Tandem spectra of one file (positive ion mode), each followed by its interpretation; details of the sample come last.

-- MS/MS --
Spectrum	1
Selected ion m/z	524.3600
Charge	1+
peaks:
81.0702 214 = C6H9+
93.0699 112 = C7H9+
95.0856 165 = C7H11+
107.0857 209 = C8H11+
109.1013 214 = C8H13+
121.1012 155
133.1012 140 = C10H13+
145.1014 164 = C11H13+
147.1171 114 = C11H15+
159.1168 202 = C12H15+
199.1484 107 = C15H19+
453.2998 999 = C29H41O4+
454.3029 348
471.3092 179 = C29H43O5+
Annotation: Ion C29H50NO7+, likely [M+NH4]+ of C29H46O7; structure open. Observed at 4.5 min.

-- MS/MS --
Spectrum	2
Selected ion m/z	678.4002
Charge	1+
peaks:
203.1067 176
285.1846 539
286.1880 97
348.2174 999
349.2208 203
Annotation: Unassigned. Observed at 4.5 min.

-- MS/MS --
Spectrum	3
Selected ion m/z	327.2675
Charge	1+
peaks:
81.0702 130 = C6H9+
95.0856 132 = C7H11+
98.9843 235
107.0857 135 = C8H11+
147.1170 270 = C11H15+
149.1328 174 = C11H17+
161.1327 458 = C12H17+
187.1119 227 = C13H15O+
201.1640 207 = C15H21+
215.1795 182 = C16H23+
225.1282 134
267.1741 401
309.2573 388 = C23H33+
327.2683 999 = C23H35O+ precursor
Annotation: Composition C23H35O+; not identified further. Observed at 4.6 min.
Chance of each structure: C#CC(C)C1CCC2C3CC=C4CC(O)CCC4(C)C3CCC12C as [M+H]+ 10%; C=C1C=CCC23CCC4C(CCC5CC(O)CCC54C)C2CCC13 as [M+H]+ 9%; C=C=CC(O)C1CCC2C3CCC4CC(O)CCC4(C)C3CCC12C as [M+H-H2O]+ 3%; something else 78%

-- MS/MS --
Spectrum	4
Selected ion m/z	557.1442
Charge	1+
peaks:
81.0701 86 = C6H9+
93.0698 47 = C7H9+
95.0856 66 = C7H11+
107.0856 58 = C8H11+
109.1013 65 = C8H13+
119.0856 47 = C9H11+
121.0654 41 = C8H9O+
140.0683 67
165.0184 712 = C8H5O4+
183.0290 591 = C8H7O5+
191.0337 46 = C10H7O4+
285.0756 999 = C16H13O5+
286.0790 140
Annotation: Composition C31H25O10+; not identified further. Observed at 4.8 min.

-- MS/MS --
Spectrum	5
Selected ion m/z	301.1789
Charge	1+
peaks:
95.0856 102 = C7H11+
109.1013 389 = C8H13+
131.0856 525 = C10H11+
132.0888 57
133.0647 42 = C9H9O+
133.1012 60 = C10H13+
143.0856 78 = C11H11+
173.0962 42 = C12H13O+
173.1326 69 = C13H17+
254.1989 44
255.1743 428 = C18H23O+
255.2095 49
256.1776 85
301.1797 999 = C19H25O3+ precursor
Annotation: Ion C19H25O3+, likely [M+H]+ of C19H24O3; structure open. Observed at 4.7 min.
Chance of each structure for C19H24O3 [M+H]+: Angustanoic acid G, CC(=O)c1ccc2c(c1)CCC1C(C)(C(=O)O)CCCC21C 49%; something else 51%

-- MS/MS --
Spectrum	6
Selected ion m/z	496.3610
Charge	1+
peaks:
81.0702 153 = C6H9+
95.0858 167 = C7H11+
107.0855 127 = C8H11+
109.1013 125 = C8H13+
145.1012 152 = C11H13+
149.0963 491 = C10H13O+
159.1169 148 = C12H15+
171.1382 272 = C10H19O2+
253.1951 128 = C19H25+
407.2951 199 = C28H39O2+
425.3051 999 = C28H41O3+
426.3089 324
443.3151 289 = C28H43O4+
444.3195 125
Annotation: Ion C28H50NO6+, likely [M+NH4]+ of C28H46O6; structure open. Class: Steroids and steroid derivatives. Observed at 4.6 min.
Chance of each structure for C28H46O6 [M+NH4]+: CC(CC=CC(CO)CC(=O)O)C1CCC2C3C(O)CC4CC(O)CCC4(C)C3CC(O)C12C 14%; CCC1C(O)C2C(CC(O)C3(C)C(C(C)CC4(C(=O)O)CC4O)CCC23)C2(C)CCC(O)CC12 6%; something else 80%

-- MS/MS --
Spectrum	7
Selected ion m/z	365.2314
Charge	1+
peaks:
81.0701 141 = C6H9+
95.0855 162 = C7H11+
107.0857 129 = C8H11+
149.0964 143 = C10H13O+
165.0911 999 = C10H13O2+
177.0911 113 = C11H13O2+
177.1273 135 = C12H17O+
203.1065 455 = C13H15O2+
205.1227 144 = C13H17O2+
311.1996 177 = C21H27O2+
329.2113 339 = C21H29O3+
347.2216 306 = C21H31O4+
348.2278 212 = C21H32O4+•
365.2284 182 = C21H33O5+ precursor
Annotation: Composition C21H33O5+; not identified further. Observed at 4.8 min.

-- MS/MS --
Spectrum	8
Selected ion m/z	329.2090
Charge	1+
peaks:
69.0703 175 = C5H9+
81.0701 344 = C6H9+
93.0703 193 = C7H9+
95.0857 272 = C7H11+
98.9844 375
107.0856 244 = C8H11+
109.1013 248 = C8H13+
121.1012 190
165.0912 988 = C10H13O2+
177.1278 228 = C12H17O+
203.1066 999 = C13H15O2+
217.1224 164 = C14H17O2+
311.1996 363 = C21H27O2+
329.2112 602 = C21H29O3+ precursor
Annotation: Composition C21H29O3+; not identified further. Possibly formed in the source. Observed at 4.8 min.

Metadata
Sample origin: Rattus norvegicus
Mass spectrometer: Q Exactive
This injection: material: feces
Project: ONR RatStudy
Tags: Sleep Deprivation
